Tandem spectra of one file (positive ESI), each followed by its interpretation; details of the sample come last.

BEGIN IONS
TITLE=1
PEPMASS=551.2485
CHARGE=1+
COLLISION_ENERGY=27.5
93.070 528 C7H9+
105.070 760 C8H9+
119.086 530 C9H11+
121.065 999 C8H9O+
121.101 377 C9H13+
123.081 375 C8H11O+
131.086 376 C10H11+
133.065 709 C9H9O+
133.101 436 C10H13+
135.081 387 C9H11O+
137.096 771 C9H13O+
145.064 383 C10H9O+
147.081 418 C10H11O+
149.060 454 C9H9O2+
159.080 400 C11H11O+
161.096 517 C11H13O+
195.117 517 C15H15+
265.159 505 C19H21O+
293.153 681
311.164 939 C20H23O3+
329.174 378 C20H25O4+
371.185 578 C22H27O5+ (C6H12O6 lost)
END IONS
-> Ion C28H39O11+, likely [M+H]+ of C28H38O11; structure open.

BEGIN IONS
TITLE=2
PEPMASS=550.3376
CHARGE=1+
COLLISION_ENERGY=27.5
88.076 113
93.070 141 C7H9+
95.086 132 C7H11+
105.070 129 C8H9+
119.086 630 C9H11+
121.101 247 C9H13+
133.101 987 C10H13+
135.080 128 C9H11O+
143.085 139 C11H11+
145.101 658 C11H13+
157.101 268 C12H13+
171.117 124 C13H15+
183.117 123 C14H15+
195.117 134 C15H15+
197.133 120 C15H17+
209.133 354 C16H17+
223.147 228
256.263 548 C16H34NO+
265.195 999 C20H25+
283.204 124
325.217 119 C22H29O2+
385.237 391 C24H33O4+ (C6H15NO4 lost)
END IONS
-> Ion formula C30H48NO8+; adduct and structure open.

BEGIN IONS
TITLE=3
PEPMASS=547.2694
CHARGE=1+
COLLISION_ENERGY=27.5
103.055 253 C8H7+
105.070 554 C8H9+
119.086 732 C9H11+
131.049 999 C9H7O+
131.085 228 C10H11+
133.102 274 C10H13+
135.081 406 C9H11O+
143.086 244 C11H11+
145.101 328 C11H13+
155.086 228 C12H11+
157.101 219 C12H13+
161.096 292 C11H13O+
169.101 227 C13H13+
181.101 360 C14H13+
193.102 248 C15H13+
195.117 450 C15H15+
209.132 366 C16H17+
221.133 319 C17H17+
251.179 609 C19H23+
261.164 438 C20H21+
279.174 834 C20H23O+
297.184 278 C20H25O2+
END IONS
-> Ion formula C33H39O7+; adduct and structure open.

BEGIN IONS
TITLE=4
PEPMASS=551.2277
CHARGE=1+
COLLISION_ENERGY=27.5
93.070 102 C7H9+
95.050 152 C6H7O+
105.034 999 C7H5O+
105.070 133 C8H9+
121.065 92 C8H9O+
131.085 104 C10H11+
133.101 129 C10H13+
159.080 165 C11H11O+
161.096 91 C11H13O+
193.101 93 C15H13+
220.125 91
223.112 89 C16H15O+
235.148 89 C18H19+
237.128 85 C17H17O+
248.120 87
263.143 143 C19H19O+
265.123 88 C18H17O2+
281.153 142 C19H21O2+
291.139 122 C20H19O2+
309.149 243 C20H21O3+
327.159 161 C20H23O4+
369.170 98 C22H25O5+ (C9H10O4 lost)
END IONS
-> Ion formula C31H35O9+; adduct and structure open.
Structure candidates, most likely first: Baccatin III, CC(=O)OC1C(=O)C2(C)C(O)CC3OCC3(OC(C)=O)C2C(OC(=O)c2ccccc2)C2(O)CC(O)C(C)=C1C2(C)C as [M+H-2H2O]+ 0.30; CC(=O)OC1C(=O)C2(C)C=CC3OCC3(OC(C)=O)C2C(OC(=O)c2ccccc2)C2(O)CC(O)C(C)=C1C2(C)C as [M+H-H2O]+ 0.07; something else 0.63

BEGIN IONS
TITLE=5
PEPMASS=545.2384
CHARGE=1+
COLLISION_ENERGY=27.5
95.050 123 C6H7O+
105.034 999 C7H5O+
149.096 66 C10H13O+
225.126 47
309.150 99
327.159 193 C20H23O4+
345.169 69 C20H25O5+
467.206 140 C27H31O7+ (C2H6O3 lost)
545.241 80 C29H37O10+ precursor
END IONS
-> Ion formula C29H37O10+; adduct and structure open.

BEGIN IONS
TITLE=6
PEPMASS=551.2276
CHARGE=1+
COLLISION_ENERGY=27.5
91.055 64 C7H7+
93.070 56 C7H9+
95.050 124 C6H7O+
105.034 999 C7H5O+
105.070 58 C8H9+
121.065 62 C8H9O+
121.101 53 C9H13+
133.101 114 C10H13+
159.080 122 C11H11O+
161.096 95 C11H13O+
193.102 58 C15H13+
209.096 53 C15H13O+
223.111 63 C16H15O+
235.148 57 C18H19+
237.126 64
263.143 154 C19H19O+
281.153 59 C19H21O2+
291.138 157 C20H19O2+
309.148 215
327.160 117 C20H23O4+
369.170 104 C22H25O5+ (C9H10O4 lost)
551.223 55 C31H35O9+ precursor
END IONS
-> Ion formula C31H35O9+; adduct and structure open.
Structure candidates, most likely first: Baccatin III, CC(=O)OC1C(=O)C2(C)C(O)CC3OCC3(OC(C)=O)C2C(OC(=O)c2ccccc2)C2(O)CC(O)C(C)=C1C2(C)C as [M+H-2H2O]+ 0.30; CC(=O)OC1C(=O)C2(C)C=CC3OCC3(OC(C)=O)C2C(OC(=O)c2ccccc2)C2(O)CC(O)C(C)=C1C2(C)C as [M+H-H2O]+ 0.07; something else 0.63

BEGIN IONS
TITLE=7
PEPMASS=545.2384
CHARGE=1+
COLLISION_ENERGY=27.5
93.070 131 C7H9+
95.050 145 C6H7O+
105.034 999 C7H5O+
105.070 116 C8H9+
107.086 92 C8H11+
111.081 167 C7H11O+
119.086 94 C9H11+
121.065 80 C8H9O+
121.101 89 C9H13+
123.081 80 C8H11O+
133.065 144 C9H9O+
135.081 76 C9H11O+
137.096 86 C9H13O+
139.075 108 C8H11O2+
147.080 92 C10H11O+
149.096 97 C10H13O+
169.101 82 C13H13+
281.153 97 C19H21O2+
327.160 136 C20H23O4+
345.170 153 C20H25O5+
363.180 226 C20H27O6+ (C9H10O4 lost)
467.206 104 C27H31O7+ (C2H6O3 lost)
END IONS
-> Ion C29H37O10+, likely [M+H]+ of C29H36O10; structure open.

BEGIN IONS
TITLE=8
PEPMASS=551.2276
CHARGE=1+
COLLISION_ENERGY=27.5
91.055 50 C7H7+
95.050 56 C6H7O+
105.034 999 C7H5O+
105.070 156 C8H9+
121.065 132 C8H9O+
131.086 54 C10H11+
133.101 91 C10H13+
143.086 96 C11H11+
159.081 118 C11H11O+
161.096 54 C11H13O+
181.101 51 C14H13+
193.102 126 C15H13+
195.117 53 C15H15+
221.133 52 C17H17+
223.112 88 C16H15O+
235.148 82 C18H19+
237.128 50 C17H17O+
263.143 154 C19H19O+
291.137 104
309.150 237 C20H21O3+
327.158 194
369.171 108
END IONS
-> Ion formula C31H35O9+; adduct and structure open.
Structure candidates, most likely first: Baccatin III, CC(=O)OC1C(=O)C2(C)C(O)CC3OCC3(OC(C)=O)C2C(OC(=O)c2ccccc2)C2(O)CC(O)C(C)=C1C2(C)C as [M+H-2H2O]+ 0.30; CC(=O)OC1C(=O)C2(C)C=CC3OCC3(OC(C)=O)C2C(OC(=O)c2ccccc2)C2(O)CC(O)C(C)=C1C2(C)C as [M+H-H2O]+ 0.07; something else 0.63

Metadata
Species named by the depositors: Taxus wallichiana var. chinensis
Instrument: Q Exactive
Dataset: Reference metabolome of Taxus wallichiana var. chinensis, several tissues, redundant spectra removed
